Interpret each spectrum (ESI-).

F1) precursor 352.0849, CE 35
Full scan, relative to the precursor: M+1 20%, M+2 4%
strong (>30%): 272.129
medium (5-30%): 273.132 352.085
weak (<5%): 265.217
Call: Ion C16H18NO6S-, likely [M-H]- of C16H19NO6S; structure open. (p = 0.79). RT = 7.8 min.
Peak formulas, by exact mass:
- 272.129 C16H18NO3- (SO3 lost)
- 352.085 C16H18NO6S- precursor

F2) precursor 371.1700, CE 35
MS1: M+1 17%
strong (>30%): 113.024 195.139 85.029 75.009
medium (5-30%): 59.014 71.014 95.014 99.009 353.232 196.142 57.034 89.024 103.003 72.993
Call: Ion C18H27O8-, likely [M-H]- of C18H28O8; structure open. Likely class: Organooxygen compounds. (p = 0.99). RT = 7.8 min.
Peak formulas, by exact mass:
- 57.034 C3H5O-
- 59.014 C2H3O2-
- 71.014 C3H3O2-
- 72.993 C2HO3-
- 75.009 C2H3O3-
- 85.029 C4H5O2-
- 89.024 C3H5O3-
- 95.014 C5H3O2-
- 99.009 C4H3O3-
- 103.003 C3H3O4-
- 113.024 C5H5O3-
- 195.139 C12H19O2- (C6H8O6 lost)

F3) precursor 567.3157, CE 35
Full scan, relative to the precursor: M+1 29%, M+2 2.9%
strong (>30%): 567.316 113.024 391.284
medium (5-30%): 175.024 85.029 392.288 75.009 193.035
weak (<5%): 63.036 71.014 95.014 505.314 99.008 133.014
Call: The ion is C30H47O10-. (p = 1.00). RT = 7.8 min.
Peak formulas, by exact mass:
- 71.014 C3H3O2-
- 75.009 C2H3O3-
- 85.029 C4H5O2-
- 95.014 C5H3O2-
- 99.008 C4H3O3-
- 113.024 C5H5O3-
- 133.014 C4H5O5-
- 175.024 C6H7O6-
- 193.035 C6H9O7-
- 391.284 C24H39O4- (C6H8O6 lost)
- 567.316 C30H47O10- precursor

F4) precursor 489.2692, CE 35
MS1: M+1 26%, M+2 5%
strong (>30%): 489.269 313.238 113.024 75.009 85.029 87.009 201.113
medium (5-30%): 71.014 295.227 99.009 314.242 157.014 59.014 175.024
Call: Ion C24H41O10-, likely [M-H]- of C24H42O10; structure open. (p = 1.00). RT = 7.8 min.
Peak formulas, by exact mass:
- 59.014 C2H3O2-
- 71.014 C3H3O2-
- 75.009 C2H3O3-
- 85.029 C4H5O2-
- 87.009 C3H3O3-
- 99.009 C4H3O3-
- 113.024 C5H5O3-
- 157.014 C6H5O5-
- 175.024 C6H7O6-
- 201.113 C10H17O4-
- 295.227 C18H31O3- (C6H10O7 lost)
- 313.238 C18H33O4- (C6H8O6 lost)
- 489.269 C24H41O10- precursor
Structure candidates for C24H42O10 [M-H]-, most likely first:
- 9-Hydroxy-10-O-glucuronoside-12Z-octadecenoate, CCCCCC=CCC(OC1OC(C(=O)O)C(O)C(O)C1O)C(O)CCCCCCCC(=O)O: 11%
- 12-Hydroxy-13-O-glucuronoside-octadec-9Z-enoate, CCCCCC(O)C(CC=CCCCCCCCC(=O)O)OC1OC(C(=O)O)C(O)C(O)C1O: 8%
- 10-Hydroxy-octadec-12Z-enoate-9-glucuronide, CCCCCC=CCC(O)C(CCCCCCCC(=O)O)OC1OC(C(=O)O)C(O)C(O)C1O: 7%
- 12-O-Glucuronoside-13-hydroxyoctadec-9Z-enoate, CCCCCC(OC1OC(C(=O)O)C(O)C(O)C1O)C(O)CC=CCCCCCCCC(=O)O: 3%
- something else: 71%

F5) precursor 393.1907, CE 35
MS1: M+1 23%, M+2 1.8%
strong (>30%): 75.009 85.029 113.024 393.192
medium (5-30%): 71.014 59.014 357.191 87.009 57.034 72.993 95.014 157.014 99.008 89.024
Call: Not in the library, but it fragments like 19-norandrosterone glucuronide (CC12CCC3C4CCC(OC5OC(C(=O)O)C(O)C(O)C5O)CC4CCC3C1CCC2=O) offset by -58.0419 = -C3H6O. Ion C21H29O7-, neutral C21H30O7. The formula is firmer than the structure. RT = 7.8 min.
Peak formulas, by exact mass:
- 57.034 C3H5O-
- 59.014 C2H3O2-
- 71.014 C3H3O2-
- 72.993 C2HO3-
- 75.009 C2H3O3-
- 85.029 C4H5O2-
- 87.009 C3H3O3-
- 95.014 C5H3O2-
- 99.008 C4H3O3-
- 113.024 C5H5O3-
- 157.014 C6H5O5-
- 393.192 C21H29O7- precursor

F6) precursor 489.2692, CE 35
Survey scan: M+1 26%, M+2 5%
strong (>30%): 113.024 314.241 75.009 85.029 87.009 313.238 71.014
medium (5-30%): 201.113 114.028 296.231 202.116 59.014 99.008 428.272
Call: Ion C24H41O10-, likely [M-H]- of C24H42O10; structure open. Likely class: Fatty Acyls. (p = 0.96). RT = 7.8 min.
Peak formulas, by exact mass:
- 59.014 C2H3O2-
- 71.014 C3H3O2-
- 75.009 C2H3O3-
- 85.029 C4H5O2-
- 87.009 C3H3O3-
- 99.008 C4H3O3-
- 113.024 C5H5O3-
- 201.113 C10H17O4-
- 313.238 C18H33O4- (C6H8O6 lost)
Structure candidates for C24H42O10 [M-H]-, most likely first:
- 9-Hydroxy-10-O-glucuronoside-12Z-octadecenoate, CCCCCC=CCC(OC1OC(C(=O)O)C(O)C(O)C1O)C(O)CCCCCCCC(=O)O: 11%
- 12-Hydroxy-13-O-glucuronoside-octadec-9Z-enoate, CCCCCC(O)C(CC=CCCCCCCCC(=O)O)OC1OC(C(=O)O)C(O)C(O)C1O: 8%
- 10-Hydroxy-octadec-12Z-enoate-9-glucuronide, CCCCCC=CCC(O)C(CCCCCCCC(=O)O)OC1OC(C(=O)O)C(O)C(O)C1O: 7%
- 12-O-Glucuronoside-13-hydroxyoctadec-9Z-enoate, CCCCCC(OC1OC(C(=O)O)C(O)C(O)C1O)C(O)CC=CCCCCCCCC(=O)O: 3%
- something else: 71%

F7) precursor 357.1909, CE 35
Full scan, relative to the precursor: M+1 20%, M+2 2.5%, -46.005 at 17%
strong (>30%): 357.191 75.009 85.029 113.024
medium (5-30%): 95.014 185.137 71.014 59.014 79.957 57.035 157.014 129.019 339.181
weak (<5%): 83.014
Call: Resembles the [M-H]- spectrum of boldenone glucuronide (CC12C=CC(=O)C=C1CCC1C2CCC2(C)C(OC3OC(C(=O)O)C(O)C(O)C3O)CCC12, m/z 461.2181); the precursor differs by -C7H4O. So [M-H]- of C18H30O7. Treat the relationship as a lead only. RT = 7.8 min.
Peak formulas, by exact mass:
- 57.035 C3H5O-
- 59.014 C2H3O2-
- 71.014 C3H3O2-
- 75.009 C2H3O3-
- 83.014 C4H3O2-
- 85.029 C4H5O2-
- 95.014 C5H3O2-
- 113.024 C5H5O3-
- 129.019 C5H5O4-
- 357.191 C18H29O7- precursor

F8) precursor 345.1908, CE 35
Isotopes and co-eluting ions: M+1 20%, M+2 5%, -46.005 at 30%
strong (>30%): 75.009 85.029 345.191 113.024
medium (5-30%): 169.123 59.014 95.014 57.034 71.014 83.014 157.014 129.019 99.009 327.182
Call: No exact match. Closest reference: 19-nortestosterone glucuronide, CC12CCC3C4CCC(=O)C=C4CCC3C1CCC2OC1OC(C(=O)O)C(O)C(O)C1O ([M-H]- 449.2181), shifted by -104.0262 (-C7H4O). Ion C17H29O7-, neutral C17H30O7. The formula is firmer than the structure. RT = 7.8 min.
Peak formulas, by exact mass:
- 57.034 C3H5O-
- 59.014 C2H3O2-
- 71.014 C3H3O2-
- 75.009 C2H3O3-
- 85.029 C4H5O2-
- 95.014 C5H3O2-
- 99.009 C4H3O3-
- 113.024 C5H5O3-
- 157.014 C6H5O5- (C11H24O2 lost)
- 345.191 C17H29O7- precursor

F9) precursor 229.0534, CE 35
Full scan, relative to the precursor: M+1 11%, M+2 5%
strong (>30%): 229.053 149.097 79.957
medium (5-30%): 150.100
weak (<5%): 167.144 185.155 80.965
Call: Ion C10H13O4S-, likely [M-H]- of C10H14O4S; structure open. (p = 1.00). RT = 7.8 min.
Peak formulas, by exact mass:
- 149.097 C10H13O- (SO3 lost)
- 229.053 C10H13O4S- precursor
Structure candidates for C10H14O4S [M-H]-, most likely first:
- thymol sulfate, Cc1ccc(C(C)C)c(OS(=O)(=O)O)c1: 10%
- (2-methyl-5-propan-2-ylphenyl) hydrogen sulfate, Cc1ccc(C(C)C)cc1OS(=O)(=O)O: 9%
- something else: 81%

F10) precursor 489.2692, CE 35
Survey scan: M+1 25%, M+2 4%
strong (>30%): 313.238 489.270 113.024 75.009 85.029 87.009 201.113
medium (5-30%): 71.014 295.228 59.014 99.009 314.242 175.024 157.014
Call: Ion C24H41O10-, likely [M-H]- of C24H42O10; structure open. Likely class: Fatty Acyls. (p = 1.00). RT = 7.8 min.
Peak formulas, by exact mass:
- 59.014 C2H3O2-
- 71.014 C3H3O2-
- 75.009 C2H3O3-
- 85.029 C4H5O2-
- 87.009 C3H3O3-
- 99.009 C4H3O3-
- 113.024 C5H5O3-
- 157.014 C6H5O5-
- 175.024 C6H7O6-
- 201.113 C10H17O4-
- 295.228 C18H31O3- (C6H10O7 lost)
- 313.238 C18H33O4- (C6H8O6 lost)
- 489.270 C24H41O10- precursor
Structure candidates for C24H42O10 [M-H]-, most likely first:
- 9-Hydroxy-10-O-glucuronoside-12Z-octadecenoate, CCCCCC=CCC(OC1OC(C(=O)O)C(O)C(O)C1O)C(O)CCCCCCCC(=O)O: 11%
- 12-Hydroxy-13-O-glucuronoside-octadec-9Z-enoate, CCCCCC(O)C(CC=CCCCCCCCC(=O)O)OC1OC(C(=O)O)C(O)C(O)C1O: 8%
- 10-Hydroxy-octadec-12Z-enoate-9-glucuronide, CCCCCC=CCC(O)C(CCCCCCCC(=O)O)OC1OC(C(=O)O)C(O)C(O)C1O: 7%
- 12-O-Glucuronoside-13-hydroxyoctadec-9Z-enoate, CCCCCC(OC1OC(C(=O)O)C(O)C(O)C1O)C(O)CC=CCCCCCCCC(=O)O: 3%
- something else: 71%

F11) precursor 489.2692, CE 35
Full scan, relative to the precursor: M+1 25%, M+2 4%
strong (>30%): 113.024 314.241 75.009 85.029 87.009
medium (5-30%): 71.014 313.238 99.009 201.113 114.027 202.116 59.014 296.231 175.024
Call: Ion C24H41O10-, likely [M-H]- of C24H42O10; structure open. Likely class: Fatty Acyls. (p = 0.96). RT = 7.8 min.
Peak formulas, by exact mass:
- 59.014 C2H3O2-
- 71.014 C3H3O2-
- 75.009 C2H3O3-
- 85.029 C4H5O2-
- 87.009 C3H3O3-
- 99.009 C4H3O3-
- 113.024 C5H5O3-
- 175.024 C6H7O6-
- 201.113 C10H17O4-
- 313.238 C18H33O4- (C6H8O6 lost)
Structure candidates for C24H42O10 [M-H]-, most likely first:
- 9-Hydroxy-10-O-glucuronoside-12Z-octadecenoate, CCCCCC=CCC(OC1OC(C(=O)O)C(O)C(O)C1O)C(O)CCCCCCCC(=O)O: 11%
- 12-Hydroxy-13-O-glucuronoside-octadec-9Z-enoate, CCCCCC(O)C(CC=CCCCCCCCC(=O)O)OC1OC(C(=O)O)C(O)C(O)C1O: 8%
- 10-Hydroxy-octadec-12Z-enoate-9-glucuronide, CCCCCC=CCC(O)C(CCCCCCCC(=O)O)OC1OC(C(=O)O)C(O)C(O)C1O: 7%
- 12-O-Glucuronoside-13-hydroxyoctadec-9Z-enoate, CCCCCC(OC1OC(C(=O)O)C(O)C(O)C1O)C(O)CC=CCCCCCCCC(=O)O: 3%
- something else: 71%

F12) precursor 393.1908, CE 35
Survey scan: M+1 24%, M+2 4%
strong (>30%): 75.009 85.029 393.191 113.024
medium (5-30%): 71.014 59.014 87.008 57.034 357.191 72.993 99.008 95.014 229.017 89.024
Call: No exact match. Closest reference: 19-norandrosterone glucuronide, CC12CCC3C4CCC(OC5OC(C(=O)O)C(O)C(O)C5O)CC4CCC3C1CCC2=O ([M-H]- 451.2337), shifted by -58.0419 (-C3H6O). Formula C21H30O7, [M-H]-. The link is tentative. RT = 7.8 min.
Peak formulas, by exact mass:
- 57.034 C3H5O-
- 59.014 C2H3O2-
- 71.014 C3H3O2-
- 72.993 C2HO3-
- 75.009 C2H3O3-
- 85.029 C4H5O2-
- 87.008 C3H3O3-
- 95.014 C5H3O2-
- 99.008 C4H3O3-
- 113.024 C5H5O3-
- 393.191 C21H29O7- precursor

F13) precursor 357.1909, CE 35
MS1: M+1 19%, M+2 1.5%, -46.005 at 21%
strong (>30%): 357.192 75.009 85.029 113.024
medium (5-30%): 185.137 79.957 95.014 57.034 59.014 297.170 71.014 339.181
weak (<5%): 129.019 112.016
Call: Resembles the [M-H]- spectrum of boldenone glucuronide (CC12C=CC(=O)C=C1CCC1C2CCC2(C)C(OC3OC(C(=O)O)C(O)C(O)C3O)CCC12, m/z 461.2181); the precursor differs by -C7H4O. Formula C18H30O7, [M-H]-. The link is tentative. RT = 7.8 min.
Peak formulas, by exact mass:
- 57.034 C3H5O-
- 59.014 C2H3O2-
- 71.014 C3H3O2-
- 75.009 C2H3O3-
- 85.029 C4H5O2-
- 95.014 C5H3O2-
- 113.024 C5H5O3-
- 129.019 C5H5O4-
- 297.170 C16H25O5- (C2H4O2 lost)
- 357.192 C18H29O7- precursor

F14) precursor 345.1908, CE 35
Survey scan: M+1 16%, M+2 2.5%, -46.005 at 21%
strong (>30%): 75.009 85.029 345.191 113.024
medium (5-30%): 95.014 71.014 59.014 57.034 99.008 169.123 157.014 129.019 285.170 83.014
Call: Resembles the [M-H]- spectrum of 19-nortestosterone glucuronide (CC12CCC3C4CCC(=O)C=C4CCC3C1CCC2OC1OC(C(=O)O)C(O)C(O)C1O, m/z 449.2181); the precursor differs by -C7H4O. Formula C17H30O7, [M-H]-. The formula is firmer than the structure. RT = 7.8 min.
Peak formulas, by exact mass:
- 57.034 C3H5O-
- 59.014 C2H3O2-
- 71.014 C3H3O2-
- 75.009 C2H3O3-
- 85.029 C4H5O2-
- 95.014 C5H3O2-
- 99.008 C4H3O3-
- 113.024 C5H5O3-
- 157.014 C6H5O5- (C11H24O2 lost)
- 285.170 C15H25O5- (C2H4O2 lost)
- 345.191 C17H29O7- precursor

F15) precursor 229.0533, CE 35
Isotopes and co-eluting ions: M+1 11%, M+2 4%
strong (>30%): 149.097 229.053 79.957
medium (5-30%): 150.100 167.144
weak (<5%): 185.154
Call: Ion C10H13O4S-, likely [M-H]- of C10H14O4S; structure open. (p = 1.00). RT = 7.8 min.
Peak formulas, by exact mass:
- 149.097 C10H13O- (SO3 lost)
- 229.053 C10H13O4S- precursor
Structure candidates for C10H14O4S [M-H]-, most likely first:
- thymol sulfate, Cc1ccc(C(C)C)c(OS(=O)(=O)O)c1: 10%
- (2-methyl-5-propan-2-ylphenyl) hydrogen sulfate, Cc1ccc(C(C)C)cc1OS(=O)(=O)O: 9%
- something else: 81%

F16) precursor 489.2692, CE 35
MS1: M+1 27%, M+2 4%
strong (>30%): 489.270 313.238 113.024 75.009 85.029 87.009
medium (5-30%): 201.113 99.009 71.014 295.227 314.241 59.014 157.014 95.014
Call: Ion C24H41O10-, likely [M-H]- of C24H42O10; structure open. (p = 1.00). RT = 7.8 min.
Peak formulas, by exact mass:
- 59.014 C2H3O2-
- 71.014 C3H3O2-
- 75.009 C2H3O3-
- 85.029 C4H5O2-
- 87.009 C3H3O3-
- 95.014 C5H3O2-
- 99.009 C4H3O3-
- 113.024 C5H5O3-
- 157.014 C6H5O5-
- 201.113 C10H17O4-
- 295.227 C18H31O3- (C6H10O7 lost)
- 313.238 C18H33O4- (C6H8O6 lost)
- 489.270 C24H41O10- precursor
Structure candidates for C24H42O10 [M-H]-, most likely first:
- 9-Hydroxy-10-O-glucuronoside-12Z-octadecenoate, CCCCCC=CCC(OC1OC(C(=O)O)C(O)C(O)C1O)C(O)CCCCCCCC(=O)O: 11%
- 12-Hydroxy-13-O-glucuronoside-octadec-9Z-enoate, CCCCCC(O)C(CC=CCCCCCCCC(=O)O)OC1OC(C(=O)O)C(O)C(O)C1O: 8%
- 10-Hydroxy-octadec-12Z-enoate-9-glucuronide, CCCCCC=CCC(O)C(CCCCCCCC(=O)O)OC1OC(C(=O)O)C(O)C(O)C1O: 7%
- 12-O-Glucuronoside-13-hydroxyoctadec-9Z-enoate, CCCCCC(OC1OC(C(=O)O)C(O)C(O)C1O)C(O)CC=CCCCCCCCC(=O)O: 3%
- something else: 71%

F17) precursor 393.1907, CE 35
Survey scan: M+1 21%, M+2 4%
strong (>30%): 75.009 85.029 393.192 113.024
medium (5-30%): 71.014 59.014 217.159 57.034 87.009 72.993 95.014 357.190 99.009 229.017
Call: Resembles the [M-H]- spectrum of 19-norandrosterone glucuronide (CC12CCC3C4CCC(OC5OC(C(=O)O)C(O)C(O)C5O)CC4CCC3C1CCC2=O, m/z 451.2337); the precursor differs by -C3H6O. Formula C21H30O7, [M-H]-. Treat the relationship as a lead only. RT = 7.8 min.
Peak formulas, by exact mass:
- 57.034 C3H5O-
- 59.014 C2H3O2-
- 71.014 C3H3O2-
- 72.993 C2HO3-
- 75.009 C2H3O3-
- 85.029 C4H5O2-
- 87.009 C3H3O3-
- 95.014 C5H3O2-
- 99.009 C4H3O3-
- 113.024 C5H5O3-
- 217.159 C15H21O- (C6H8O6 lost)
- 393.192 C21H29O7- precursor

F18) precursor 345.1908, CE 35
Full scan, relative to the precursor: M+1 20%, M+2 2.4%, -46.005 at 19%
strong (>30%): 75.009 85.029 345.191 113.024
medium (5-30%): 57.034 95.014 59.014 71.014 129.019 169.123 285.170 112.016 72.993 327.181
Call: Level 3: related to the [M-H]- ion of 19-nortestosterone glucuronide, CC12CCC3C4CCC(=O)C=C4CCC3C1CCC2OC1OC(C(=O)O)C(O)C(O)C1O, with -C7H4O (-104.0262 Da). That gives C17H30O7 ([M-H]-). The link is tentative. RT = 7.8 min.
Peak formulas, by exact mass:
- 57.034 C3H5O-
- 59.014 C2H3O2-
- 71.014 C3H3O2-
- 75.009 C2H3O3-
- 85.029 C4H5O2-
- 95.014 C5H3O2-
- 113.024 C5H5O3-
- 285.170 C15H25O5- (C2H4O2 lost)
- 327.181 C17H27O6- (H2O lost)
- 345.191 C17H29O7- precursor

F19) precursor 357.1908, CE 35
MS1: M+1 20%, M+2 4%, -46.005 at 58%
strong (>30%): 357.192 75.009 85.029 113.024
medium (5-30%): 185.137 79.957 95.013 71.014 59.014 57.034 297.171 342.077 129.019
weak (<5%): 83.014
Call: The ion is C18H29O7-. (p = 1.00). RT = 7.8 min.
Peak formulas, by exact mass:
- 57.034 C3H5O-
- 59.014 C2H3O2-
- 71.014 C3H3O2-
- 75.009 C2H3O3-
- 83.014 C4H3O2-
- 85.029 C4H5O2-
- 95.013 C5H3O2-
- 113.024 C5H5O3-
- 129.019 C5H5O4-
- 297.171 C16H25O5- (C2H4O2 lost)
- 357.192 C18H29O7- precursor

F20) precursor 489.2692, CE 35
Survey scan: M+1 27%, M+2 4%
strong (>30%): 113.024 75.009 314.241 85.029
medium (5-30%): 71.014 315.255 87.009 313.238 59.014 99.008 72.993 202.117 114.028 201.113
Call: Ion C24H41O10-, likely [M-H]- of C24H42O10; structure open. (p = 0.96). RT = 7.8 min.
Peak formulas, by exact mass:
- 59.014 C2H3O2-
- 71.014 C3H3O2-
- 72.993 C2HO3-
- 75.009 C2H3O3-
- 85.029 C4H5O2-
- 87.009 C3H3O3-
- 99.008 C4H3O3-
- 113.024 C5H5O3-
- 201.113 C10H17O4-
- 313.238 C18H33O4- (C6H8O6 lost)
Structure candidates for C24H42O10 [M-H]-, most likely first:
- 9-Hydroxy-10-O-glucuronoside-12Z-octadecenoate, CCCCCC=CCC(OC1OC(C(=O)O)C(O)C(O)C1O)C(O)CCCCCCCC(=O)O: 11%
- 12-Hydroxy-13-O-glucuronoside-octadec-9Z-enoate, CCCCCC(O)C(CC=CCCCCCCCC(=O)O)OC1OC(C(=O)O)C(O)C(O)C1O: 8%
- 10-Hydroxy-octadec-12Z-enoate-9-glucuronide, CCCCCC=CCC(O)C(CCCCCCCC(=O)O)OC1OC(C(=O)O)C(O)C(O)C1O: 7%
- 12-O-Glucuronoside-13-hydroxyoctadec-9Z-enoate, CCCCCC(OC1OC(C(=O)O)C(O)C(O)C1O)C(O)CC=CCCCCCCCC(=O)O: 3%
- something else: 71%

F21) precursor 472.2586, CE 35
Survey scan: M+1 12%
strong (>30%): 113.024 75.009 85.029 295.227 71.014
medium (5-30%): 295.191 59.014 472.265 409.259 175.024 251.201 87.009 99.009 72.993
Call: Ion C20H44NO7P2-; neutral C20H45NO7P2, RDBE 0; structure open. RT = 7.8 min.
Peak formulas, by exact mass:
- 59.014 C2H3O2-
- 71.014 C3H3O2-
- 72.993 C2HO3-
- 75.009 C2H3O3-
- 85.029 C4H5O2-
- 87.009 C3H3O3-
- 99.009 C4H3O3-
- 113.024 C5H5O3-
- 251.201 C16H27O2-
- 295.191 C17H27O4- (C3H17NO3P2 lost)
- 295.227 C18H31O3- (C2H13NO4P2 lost)

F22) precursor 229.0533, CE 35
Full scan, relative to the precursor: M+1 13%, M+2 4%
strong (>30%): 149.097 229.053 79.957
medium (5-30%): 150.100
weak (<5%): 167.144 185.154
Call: Ion C10H13O4S-, likely [M-H]- of C10H14O4S; structure open. (p = 1.00). RT = 7.9 min.
Peak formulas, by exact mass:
- 149.097 C10H13O- (SO3 lost)
- 229.053 C10H13O4S- precursor
Structure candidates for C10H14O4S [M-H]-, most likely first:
- thymol sulfate, Cc1ccc(C(C)C)c(OS(=O)(=O)O)c1: 10%
- (2-methyl-5-propan-2-ylphenyl) hydrogen sulfate, Cc1ccc(C(C)C)cc1OS(=O)(=O)O: 9%
- something else: 81%

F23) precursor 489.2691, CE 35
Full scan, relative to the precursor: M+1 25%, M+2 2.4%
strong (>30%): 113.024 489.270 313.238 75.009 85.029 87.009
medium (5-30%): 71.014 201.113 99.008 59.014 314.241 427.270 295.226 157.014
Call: Ion C24H41O10-, likely [M-H]- of C24H42O10; structure open. Likely class: Fatty Acyls. (p = 1.00). RT = 7.9 min.
Peak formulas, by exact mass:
- 59.014 C2H3O2-
- 71.014 C3H3O2-
- 75.009 C2H3O3-
- 85.029 C4H5O2-
- 87.009 C3H3O3-
- 99.008 C4H3O3-
- 113.024 C5H5O3-
- 157.014 C6H5O5-
- 201.113 C10H17O4-
- 295.226 C18H31O3- (C6H10O7 lost)
- 313.238 C18H33O4- (C6H8O6 lost)
- 427.270 C23H39O7- (CH2O3 lost)
- 489.270 C24H41O10- precursor
Structure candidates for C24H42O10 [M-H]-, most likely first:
- 9-Hydroxy-10-O-glucuronoside-12Z-octadecenoate, CCCCCC=CCC(OC1OC(C(=O)O)C(O)C(O)C1O)C(O)CCCCCCCC(=O)O: 11%
- 12-Hydroxy-13-O-glucuronoside-octadec-9Z-enoate, CCCCCC(O)C(CC=CCCCCCCCC(=O)O)OC1OC(C(=O)O)C(O)C(O)C1O: 8%
- 10-Hydroxy-octadec-12Z-enoate-9-glucuronide, CCCCCC=CCC(O)C(CCCCCCCC(=O)O)OC1OC(C(=O)O)C(O)C(O)C1O: 7%
- 12-O-Glucuronoside-13-hydroxyoctadec-9Z-enoate, CCCCCC(OC1OC(C(=O)O)C(O)C(O)C1O)C(O)CC=CCCCCCCCC(=O)O: 3%
- something else: 71%

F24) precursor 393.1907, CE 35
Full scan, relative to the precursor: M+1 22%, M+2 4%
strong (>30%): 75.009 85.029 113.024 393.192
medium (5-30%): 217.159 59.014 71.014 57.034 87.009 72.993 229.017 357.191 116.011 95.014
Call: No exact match. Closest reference: 19-norandrosterone glucuronide, CC12CCC3C4CCC(OC5OC(C(=O)O)C(O)C(O)C5O)CC4CCC3C1CCC2=O ([M-H]- 451.2337), shifted by -58.0419 (-C3H6O). Likely C21H30O7, observed as [M-H]-. The link is tentative. RT = 7.9 min.
Peak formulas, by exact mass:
- 57.034 C3H5O-
- 59.014 C2H3O2-
- 71.014 C3H3O2-
- 72.993 C2HO3-
- 75.009 C2H3O3-
- 85.029 C4H5O2-
- 87.009 C3H3O3-
- 95.014 C5H3O2-
- 113.024 C5H5O3-
- 217.159 C15H21O- (C6H8O6 lost)
- 393.192 C21H29O7- precursor

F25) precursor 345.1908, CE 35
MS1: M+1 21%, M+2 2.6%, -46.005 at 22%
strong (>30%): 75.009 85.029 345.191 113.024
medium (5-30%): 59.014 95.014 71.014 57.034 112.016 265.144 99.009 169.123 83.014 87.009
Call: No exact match. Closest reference: 19-nortestosterone glucuronide, CC12CCC3C4CCC(=O)C=C4CCC3C1CCC2OC1OC(C(=O)O)C(O)C(O)C1O ([M-H]- 449.2181), shifted by -104.0262 (-C7H4O). Formula C17H30O7, [M-H]-. The link is tentative. RT = 7.9 min.
Peak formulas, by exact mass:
- 57.034 C3H5O-
- 59.014 C2H3O2-
- 71.014 C3H3O2-
- 75.009 C2H3O3-
- 85.029 C4H5O2-
- 95.014 C5H3O2-
- 99.009 C4H3O3-
- 113.024 C5H5O3-
- 345.191 C17H29O7- precursor

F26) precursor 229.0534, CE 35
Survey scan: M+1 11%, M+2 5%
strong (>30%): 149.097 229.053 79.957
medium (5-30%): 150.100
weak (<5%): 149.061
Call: Ion C10H13O4S-, likely [M-H]- of C10H14O4S; structure open. (p = 1.00). RT = 7.9 min.
Peak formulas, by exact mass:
- 149.097 C10H13O- (SO3 lost)
- 229.053 C10H13O4S- precursor
Structure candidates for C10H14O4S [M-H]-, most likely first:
- thymol sulfate, Cc1ccc(C(C)C)c(OS(=O)(=O)O)c1: 10%
- (2-methyl-5-propan-2-ylphenyl) hydrogen sulfate, Cc1ccc(C(C)C)cc1OS(=O)(=O)O: 9%
- something else: 81%

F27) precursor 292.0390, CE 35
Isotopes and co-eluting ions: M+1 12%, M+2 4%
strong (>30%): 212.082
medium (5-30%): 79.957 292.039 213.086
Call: Ion C12H10N3O4S-, likely [M-H]- of C12H11N3O4S; structure open. (p = 1.00). RT = 7.9 min.
Peak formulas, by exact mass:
- 212.082 C12H10N3O- (SO3 lost)
- 292.039 C12H10N3O4S- precursor
Structure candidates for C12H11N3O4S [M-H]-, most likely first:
- (2-amino-5-phenyldiazenylphenyl) hydrogen sulfate, Nc1ccc(N=Nc2ccccc2)cc1OS(=O)(=O)O: 30%
- [4-[(4-aminophenyl)diazenyl]phenyl] hydrogen sulfate, Nc1ccc(N=Nc2ccc(OS(=O)(=O)O)cc2)cc1: 9%
- something else: 61%

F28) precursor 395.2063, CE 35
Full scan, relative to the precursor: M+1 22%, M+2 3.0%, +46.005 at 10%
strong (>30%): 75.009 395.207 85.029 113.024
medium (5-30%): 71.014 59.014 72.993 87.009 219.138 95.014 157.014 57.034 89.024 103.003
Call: Level 3: related to the [M-H]- ion of Androsterone glucuronide, CC12CCC3C(CCC4CC(OC5OC(C(=O)O)C(O)C(O)C5O)CCC43C)C1CCC2=O, with -C4H6O (-70.0419 Da). Formula C21H32O7, [M-H]-. Treat the relationship as a lead only. RT = 7.9 min.
Peak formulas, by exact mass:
- 57.034 C3H5O-
- 59.014 C2H3O2-
- 71.014 C3H3O2-
- 72.993 C2HO3-
- 75.009 C2H3O3-
- 85.029 C4H5O2-
- 87.009 C3H3O3-
- 89.024 C3H5O3-
- 95.014 C5H3O2-
- 113.024 C5H5O3-
- 157.014 C6H5O5-
- 395.207 C21H31O7- precursor

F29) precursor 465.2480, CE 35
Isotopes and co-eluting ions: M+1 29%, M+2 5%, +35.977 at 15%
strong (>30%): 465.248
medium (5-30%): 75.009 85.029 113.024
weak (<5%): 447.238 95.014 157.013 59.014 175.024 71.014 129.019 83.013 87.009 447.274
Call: [M-H]-, C25H38O8, CC12CCC3C(CCC4CC(OC5OC(C(=O)O)C(O)C(O)C5O)CCC43C)C1CCC2=O, Androsterone glucuronide [level 2] Regioisomers cannot be ruled out by MS2. RT = 7.9 min.
Peak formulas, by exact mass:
- 59.014 C2H3O2-
- 71.014 C3H3O2-
- 75.009 C2H3O3-
- 85.029 C4H5O2-
- 95.014 C5H3O2-
- 113.024 C5H5O3-
- 157.013 C6H5O5-
- 175.024 C6H7O6-
- 447.238 C25H35O7- (H2O lost)
- 465.248 C25H37O8- precursor

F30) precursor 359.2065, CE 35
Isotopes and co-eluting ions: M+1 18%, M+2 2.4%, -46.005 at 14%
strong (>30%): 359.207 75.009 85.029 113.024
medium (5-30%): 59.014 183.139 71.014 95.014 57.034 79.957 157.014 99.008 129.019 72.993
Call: The ion is C18H31O7-. (p = 1.00). RT = 7.9 min.
Peak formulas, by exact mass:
- 57.034 C3H5O-
- 59.014 C2H3O2-
- 71.014 C3H3O2-
- 72.993 C2HO3-
- 75.009 C2H3O3-
- 85.029 C4H5O2-
- 95.014 C5H3O2-
- 99.008 C4H3O3-
- 113.024 C5H5O3-
- 129.019 C5H5O4-
- 157.014 C6H5O5-
- 183.139 C11H19O2- (C7H12O5 lost)
- 359.207 C18H31O7- precursor

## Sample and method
Instrument: Thermo Orbitrap Exploris 480
Preparation in this study: Urine mixed 1:1 with acetonitrile, centrifuged, vacuum-dried, redissolved in 2% acetonitrile. Reversed-phase UPLC HSS C18 with Thermo Orbitrap Exploris 480.
Run type: pooled QC
Sample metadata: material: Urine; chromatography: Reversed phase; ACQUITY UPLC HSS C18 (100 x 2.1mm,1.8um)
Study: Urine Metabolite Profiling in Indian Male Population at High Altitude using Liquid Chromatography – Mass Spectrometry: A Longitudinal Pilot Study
